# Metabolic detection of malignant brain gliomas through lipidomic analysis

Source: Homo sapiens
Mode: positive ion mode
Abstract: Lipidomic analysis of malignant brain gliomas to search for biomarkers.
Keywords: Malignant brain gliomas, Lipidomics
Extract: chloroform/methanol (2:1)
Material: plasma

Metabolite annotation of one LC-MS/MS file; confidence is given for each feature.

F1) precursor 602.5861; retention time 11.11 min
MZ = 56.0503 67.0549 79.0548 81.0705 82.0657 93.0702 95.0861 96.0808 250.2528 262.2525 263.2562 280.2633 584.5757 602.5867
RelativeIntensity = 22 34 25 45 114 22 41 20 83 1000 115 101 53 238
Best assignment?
Composition C40H76NO2+; not identified further. Class: Fatty Acyls. (p = 1.00).
Annotated peaks: 602.5867 C40H76NO2+ precursor | 584.5757 C40H74NO+ | 280.2633 C18H34NO+ | 262.2525 C18H32N+ | 250.2528 C17H32N+ | 95.0861 C7H11+ | 82.0657 C5H8N+ | 81.0705 C6H9+

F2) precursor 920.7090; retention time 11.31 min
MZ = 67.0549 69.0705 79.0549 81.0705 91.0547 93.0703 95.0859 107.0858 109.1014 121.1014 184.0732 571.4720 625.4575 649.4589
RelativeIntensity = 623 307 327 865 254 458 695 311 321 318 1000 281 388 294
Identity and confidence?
phosphatidylcholine; PC 46:5; C54H98NO8P; [M+H]+.
Annotated peaks: 649.4589 C38H66O6P+ | 571.4720 C37H63O4+ | 121.1014 C9H13+ | 109.1014 C8H13+ | 107.0858 C8H11+ | 95.0859 C7H11+ | 93.0703 C7H9+ | 91.0547 C7H7+ | 81.0705 C6H9+ | 79.0549 C6H7+ | 69.0705 C5H9+ | 67.0549 C5H7+

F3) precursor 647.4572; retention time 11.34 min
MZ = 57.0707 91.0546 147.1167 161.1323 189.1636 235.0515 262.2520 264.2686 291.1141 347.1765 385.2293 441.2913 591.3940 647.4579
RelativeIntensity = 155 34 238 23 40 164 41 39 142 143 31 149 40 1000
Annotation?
Likely formula C42H63O3P ([M+H]+, ion C42H64O3P+). Class: Benzene and substituted derivatives. (p = 0.95).
Annotated peaks: 647.4579 C42H64O3P+ precursor | 591.3940 C38H56O3P+ | 347.1765 C20H28O3P+ | 291.1141 C16H20O3P+ | 235.0515 C12H12O3P+ | 189.1636 C14H21+ | 161.1323 C12H17+ | 147.1167 C11H15+ | 91.0546 C7H7+ | 57.0707 C4H9+
Structure candidates for C42H63O3P [M+H]+, most likely first: Irgafos 168, CC(C)(C)c1ccc(OP(Oc2ccc(C(C)(C)C)cc2C(C)(C)C)Oc2ccc(C(C)(C)C)cc2C(C)(C)C)c(C(C)(C)C)c1: 0.30 | tris(3,5-ditert-butylphenyl) phosphite, CC(C)(C)c1cc(OP(Oc2cc(C(C)(C)C)cc(C(C)(C)C)c2)Oc2cc(C(C)(C)C)cc(C(C)(C)C)c2)cc(C(C)(C)C)c1: 0.07 | not listed: 0.63

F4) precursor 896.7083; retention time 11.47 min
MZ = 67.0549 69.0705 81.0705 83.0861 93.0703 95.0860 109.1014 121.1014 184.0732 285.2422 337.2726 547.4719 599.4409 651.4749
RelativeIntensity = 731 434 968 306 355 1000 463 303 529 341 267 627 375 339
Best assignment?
Level 3: PC 44:3 | C52H98NO8P | [M+H]+. Sum composition; the individual chains are not resolved.
Annotated peaks: 651.4749 C38H68O6P+ | 547.4719 C35H63O4+ | 337.2726 C21H37O3+ | 285.2422 C17H33O3+ | 121.1014 C9H13+ | 109.1014 C8H13+ | 95.0860 C7H11+ | 93.0703 C7H9+ | 83.0861 C6H11+ | 81.0705 C6H9+ | 69.0705 C5H9+ | 67.0549 C5H7+

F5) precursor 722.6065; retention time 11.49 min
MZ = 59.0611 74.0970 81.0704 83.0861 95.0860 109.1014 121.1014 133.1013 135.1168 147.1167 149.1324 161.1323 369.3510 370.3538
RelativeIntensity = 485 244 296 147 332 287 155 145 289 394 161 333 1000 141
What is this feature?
Composition C47H80NO4+; not identified further. Class: Steroids and steroid derivatives. (p = 0.92).
Annotated peaks: 369.3510 C27H45+ | 161.1323 C12H17+ | 149.1324 C11H17+ | 147.1167 C11H15+ | 135.1168 C10H15+ | 133.1013 C10H13+ | 121.1014 C9H13+ | 109.1014 C8H13+ | 95.0860 C7H11+ | 83.0861 C6H11+ | 81.0704 C6H9+

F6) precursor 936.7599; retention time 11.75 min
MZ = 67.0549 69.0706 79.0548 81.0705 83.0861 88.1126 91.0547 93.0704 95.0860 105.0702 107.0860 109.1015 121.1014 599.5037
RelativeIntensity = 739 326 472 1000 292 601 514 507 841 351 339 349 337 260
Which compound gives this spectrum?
Composition C57H103NNaO7+; not identified further. Another ion of the same compound would help confirm this. (p = 0.93).
Annotated peaks: 121.1014 C9H13+ | 109.1015 C8H13+ | 107.0860 C8H11+ | 105.0702 C8H9+ | 95.0860 C7H11+ | 93.0704 C7H9+ | 91.0547 C7H7+ | 88.1126 C5H14N+ | 83.0861 C6H11+ | 81.0705 C6H9+ | 79.0548 C6H7+ | 69.0706 C5H9+ | 67.0549 C5H7+

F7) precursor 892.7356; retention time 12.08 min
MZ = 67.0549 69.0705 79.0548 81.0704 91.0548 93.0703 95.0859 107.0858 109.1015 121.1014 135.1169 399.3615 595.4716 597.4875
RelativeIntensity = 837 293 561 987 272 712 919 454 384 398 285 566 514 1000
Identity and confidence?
Composition C57H98NO6+; not identified further. Class: Glycerolipids. (p = 0.97).
Annotated peaks: 597.4875 C39H65O4+ | 595.4716 C39H63O4+ | 399.3615 C28H47O+ | 135.1169 C10H15+ | 121.1014 C9H13+ | 109.1015 C8H13+ | 107.0858 C8H11+ | 95.0859 C7H11+ | 93.0703 C7H9+ | 91.0548 C7H7+ | 81.0704 C6H9+ | 79.0548 C6H7+ | 69.0705 C5H9+ | 67.0549 C5H7+

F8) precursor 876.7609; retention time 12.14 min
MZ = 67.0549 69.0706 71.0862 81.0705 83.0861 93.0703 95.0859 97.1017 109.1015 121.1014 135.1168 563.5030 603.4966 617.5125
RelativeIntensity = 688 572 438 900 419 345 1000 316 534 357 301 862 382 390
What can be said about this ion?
Composition C54H102NO7+; not identified further. Class: Glycerolipids. (p = 0.97).
Annotated peaks: 617.5125 C39H69O5+ | 603.4966 C38H67O5+ | 563.5030 C36H67O4+ | 135.1168 C10H15+ | 121.1014 C9H13+ | 109.1015 C8H13+ | 97.1017 C7H13+ | 95.0859 C7H11+ | 93.0703 C7H9+ | 83.0861 C6H11+ | 81.0705 C6H9+ | 71.0862 C5H11+ | 69.0706 C5H9+ | 67.0549 C5H7+
